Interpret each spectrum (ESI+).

{"spectrum": 1, "precursor": 473.3159, "chargeState": "1+", "msms": {"473.3176": [87, "C29H46O3P+ (precursor)"], "471.3445": 24, "418.2554": 8, "417.2531": [49, "C25H38O3P+ (loss of C4H8)"], "362.1965": 14, "361.1905": [100, "C21H30O3P+"], "306.1321": 9, "305.1268": [34, "C17H22O3P+"], "250.0677": 5, "249.0653": [39, "C13H14O3P+"]}}
Result: Ion C29H46O3P+, likely [M+H]+ of C29H45O3P; structure open. Class: Benzene and substituted derivatives. Estimated probability 0.91. Observed at 11.7 min.
Chance of each structure for C29H45O3P [M+H]+: CC(C)(C)c1ccc(OP(C)(=O)Oc2ccc(C(C)(C)C)cc2C(C)(C)C)c(C(C)(C)C)c1 25%; bis(2,4-ditert-butylphenyl) methyl phosphite, COP(Oc1ccc(C(C)(C)C)cc1C(C)(C)C)Oc1ccc(C(C)(C)C)cc1C(C)(C)C 14%; Cc1cc(C(C)(C)C)c(OP(O)Oc2ccc(C(C)(C)C)cc2C(C)(C)C)c(C(C)(C)C)c1 11%; not listed 50%

{"spectrum": 2, "precursor": 762.6080, "chargeState": "1+", "msms": {"760.5760": 9, "601.5580": 30, "600.5557": [100, "C36H74NO5+"], "582.5450": [39, "C36H72NO4+"], "564.5400": 10, "300.2887": [20, "C18H38NO2+"], "282.2791": [29, "C18H36NO+"], "265.2572": 9, "184.0718": [30, "C9H12O4+•"], "101.0705": 10}}
Result: Ion C42H84NO10+, likely [M+H]+ of C42H83NO10; structure open. Class: Sphingolipids. Estimated probability 0.96. Observed at 12.6 min.

{"spectrum": 3, "precursor": 693.5540, "chargeState": "1+", "msms": {"693.5549": [37, "C37H78N2O7P+ (precursor)"], "691.4568": 4, "554.5431": 5, "553.5379": 36, "552.5353": [100, "C35H70NO3+"], "534.5271": 6, "327.3031": [4, "C24H39+"], "326.3050": [7, "C20H40NO2+"], "308.2953": [4, "C20H38NO+"], "266.2877": 6}}
Result: Lipid PE-Cer 35:0;O3 (C37H77N2O7P, [M+H]+); chains and positions are not fixed. Estimated probability 0.90. Observed at 11.8 min.

{"spectrum": 4, "precursor": 323.2560, "chargeState": "1+", "msms": {"323.2574": [27, "C20H35O3+ (precursor)"], "305.2521": 10, "279.2285": [26, "C18H31O2+ (loss of C2H4O)"], "278.2282": 21, "277.2146": [100, "C18H29O2+ (loss of C2H6O)"], "217.1501": 12, "151.1113": [24, "C10H15O+"], "119.0838": [9, "C9H11+"], "107.0859": [13, "C8H11+"], "93.0727": 14}}
Result: The ion is C20H35O3+. Class: Fatty Acyls. Estimated probability 0.94. Observed at 9.9 min.

{"spectrum": 5, "precursor": 430.3298, "chargeState": "1+", "msms": {"430.3287": [36, "C27H44NO3+ (precursor)"], "167.0914": 4, "166.0851": [100, "C9H12NO2+"], "149.0582": 4, "121.0861": 4, "120.0807": [69, "C8H10N+"]}}
Result: Ion C27H44NO3+, likely [M+H]+ of C27H43NO3; structure open. Class: Carboxylic acids and derivatives. Estimated probability 0.96. Observed at 10.4 min.

{"spectrum": 6, "precursor": 368.3495, "chargeState": "1+", "msms": {"368.3481": [100, "C23H46NO2+ (precursor)"], "366.2780": 9, "366.1176": 8, "326.3330": 15, "308.3280": [14, "C21H42N+ (loss of C2H4O2)"], "284.3203": 9, "283.3220": 17, "282.3135": [67, "C19H40N+ (loss of C4H6O2)"], "235.1339": 8, "187.1387": 7}}
Result: The ion is C23H46NO2+. Estimated probability 0.94. Observed at 12.5 min.

{"spectrum": 7, "precursor": 329.2667, "chargeState": "1+", "msms": {"329.2661": [24, "C19H37O4+ (precursor)"], "327.3812": 17, "312.2600": 13, "311.2555": [65, "C19H35O3+ (loss of H2O)"], "238.2232": 24, "237.2194": [100, "C16H29O+ (loss of C3H8O3)"], "219.2086": [41, "C16H27+"], "135.1150": 15, "121.0999": [18, "C9H13+"], "81.0711": 12}}
Result: The ion is C19H37O4+. Estimated probability 1.00. Observed at 8.7 min.

{"spectrum": 8, "precursor": 257.2458, "chargeState": "1+", "msms": {"257.2453": [100, "C16H33O2+ (precursor)"], "173.1529": [3, "C10H21O2+ (loss of C6H12)"], "121.0886": 2, "117.0897": [8, "C6H13O2+"], "103.0739": [4, "C5H11O2+"], "99.1184": 4, "95.0852": [4, "C7H11+"], "89.0598": 8, "87.0796": [2, "C5H11O+"], "85.1008": [4, "C6H13+"]}}
Result: The ion is C16H33O2+. Estimated probability 1.00. Observed at 10.2 min.
Chance of each structure for C16H32O2 [M+H]+: Methyl pentadecanoate, CCCCCCCCCCCCCCC(=O)OC 33%; Palmitic acid, CCCCCCCCCCCCCCCC(=O)O 4%; Ethyl myristate, CCCCCCCCCCCCCC(=O)OCC 4%; not listed 59%

{"spectrum": 9, "precursor": 446.3242, "chargeState": "1+", "msms": {"446.3288": [45, "C27H44NO4+ (precursor)"], "444.3248": 12, "431.3499": 9, "183.0393": 26, "182.0800": [100, "C9H12NO3+"], "165.0534": [18, "C9H9O3+"], "155.0070": 10, "136.0752": [56, "C8H10NO+"], "123.0445": [7, "C7H7O2+"], "90.0541": [23, "C3H8NO2+"]}}
Result: The ion is C27H44NO4+. Class: Carboxylic acids and derivatives. Estimated probability 1.00. Observed at 9.3 min.

{"spectrum": 10, "precursor": 166.0963, "chargeState": "1+", "msms": {"166.0959": [100, "C8H12N3O+ (precursor)"], "148.0855": [10, "C8H10N3+ (loss of H2O)"], "125.1019": 8, "125.0804": 10, "124.0869": [72, "C6H10N3+ (loss of C2H2O)"], "123.0910": [8, "C7H11N2+ (loss of HNCO)"], "120.9638": 5, "108.0627": 12, "83.0606": [8, "C4H7N2+ (loss of C4H5NO)"]}}
Result: Ion C8H12N3O+, likely [M+H]+ of C8H11N3O; structure open. Class: Organonitrogen compounds. Estimated probability 0.91. Observed at 13.8 min.
Chance of each structure for C8H11N3O [M+H]+: N-(4,6-dimethylpyrimidin-2-yl)acetamide, CC(=O)Nc1nc(C)cc(C)n1 5%; N-(2,5-dimethylpyrimidin-4-yl)acetamide, CC(=O)Nc1nc(C)ncc1C (in silico) 5%; not listed 90%

{"spectrum": 11, "precursor": 655.5226, "chargeState": "1+", "msms": {"655.5246": [100, "C37H71N2O7+ (precursor)"], "653.5095": 27, "638.5168": 22, "637.5153": [51, "C37H69N2O6+ (loss of H2O)"], "550.4781": [25, "C34H64NO4+"], "413.3004": [24, "C22H41N2O5+"], "330.2599": [18, "C18H36NO4+"], "308.2557": [72, "C19H34NO2+"], "280.2621": [23, "C18H34NO+"], "251.2331": 23}}
Result: Ion C37H71N2O7+, likely [M+H]+ of C37H70N2O7; structure open. Class: Carboxylic acids and derivatives. Estimated probability 0.98. Observed at 13.1 min.
Chance of each structure for C37H70N2O7 [M+H]+: CC(C)CCCCCCCCCCCC(=O)OC(CCCCCCCCCCCC(C)C)CC(=O)NCC(=O)NC(CO)C(=O)O 49%; NAGlySer 15:0/17:0, CCCCCCCCCCCCCCC(=O)OC(CCCCCCCC)CCCCCCCC(=O)NCC(=O)NC(CO)C(=O)O 8%; CCCC(C)CCCCCCCCCC(CC(=O)NCC(=O)NC(CO)C(=O)O)OC(=O)CCCCCCCCCCCC(C)C 3%; not listed 40%

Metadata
Organism: Mus musculus
Mass spectrometer: maXis
Preparation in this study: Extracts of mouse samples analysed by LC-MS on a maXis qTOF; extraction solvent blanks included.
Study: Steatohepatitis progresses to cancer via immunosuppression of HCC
Keywords: HCC, NAFLD, NASH
Repository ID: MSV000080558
